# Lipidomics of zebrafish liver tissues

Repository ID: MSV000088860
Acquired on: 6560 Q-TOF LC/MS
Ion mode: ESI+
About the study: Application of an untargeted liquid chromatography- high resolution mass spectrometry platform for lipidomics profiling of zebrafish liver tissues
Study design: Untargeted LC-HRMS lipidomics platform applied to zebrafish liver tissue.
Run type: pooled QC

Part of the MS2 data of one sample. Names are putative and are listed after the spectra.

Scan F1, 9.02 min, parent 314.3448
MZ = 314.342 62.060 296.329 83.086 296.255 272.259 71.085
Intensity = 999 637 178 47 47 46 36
ann = [C20H44NO+ (precursor)] [C2H8NO+] - [C6H11+] - - [C5H11+]
Scan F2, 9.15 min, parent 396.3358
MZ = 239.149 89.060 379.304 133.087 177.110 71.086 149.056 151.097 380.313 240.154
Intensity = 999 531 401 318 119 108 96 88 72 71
ann = [C10H23O6+] [C4H9O2+] [C20H43O6+ (NH3 lost)] - - [C5H11+] - [C6H15O4+] - -
Scan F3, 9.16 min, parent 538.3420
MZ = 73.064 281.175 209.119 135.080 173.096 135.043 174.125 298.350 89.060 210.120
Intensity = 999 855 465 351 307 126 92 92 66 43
ann = [C4H9O+] [C16H25O4+] [C15H15N+•] [C9H11O+] [C12H13O+] [C8H7O2+] - - - -
Scan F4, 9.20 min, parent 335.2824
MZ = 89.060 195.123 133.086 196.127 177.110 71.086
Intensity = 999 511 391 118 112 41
ann = - [C8H19O5+] - - - [C5H11+]
Scan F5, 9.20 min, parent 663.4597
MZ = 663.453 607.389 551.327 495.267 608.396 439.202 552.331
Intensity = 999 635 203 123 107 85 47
ann = [C42H64O4P+ (precursor)] [C38H56O4P+ (C4H8 lost)] [C34H48O4P+] - [C38H57O4P+•] [C26H32O4P+] -

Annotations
F1 (314.3448): The ion is C20H44NO+. Class: Organonitrogen compounds.
F2 (396.3358): The ion is C20H46NO6+. Class: Organooxygen compounds.
F3 (538.3420): The ion is C29H48NO8+. Class: Benzene and substituted derivatives.
F4 (335.2824): Ion C18H39O5+, likely [M+H]+ of C18H38O5; structure open.
Chance of each structure for C18H38O5 [M+H]+: 2-[2-[2-(2-decan-2-yloxyethoxy)ethoxy]ethoxy]ethanol, CCCCCCCCC(C)OCCOCCOCCOCCO: 0.09; 2-[2-[2-(2-decoxyethoxy)ethoxy]ethoxy]ethanol, CCCCCCCCCCOCCOCCOCCOCCO: 0.09; none of these: 0.82
F5 (663.4597): [M+H]+ of C42H63O4P. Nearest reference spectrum Tris(2,4-di-tert-butylphenyl)phosphate, CC(C)(C)c1cc(C(C)(C)C)ccc1OP(=O)(Oc1ccc(C(C)(C)C)cc1C(C)(C)C)Oc1ccc(C(C)(C)C)cc1C(C)(C)C; the fit is partial, so an isomer is as likely.
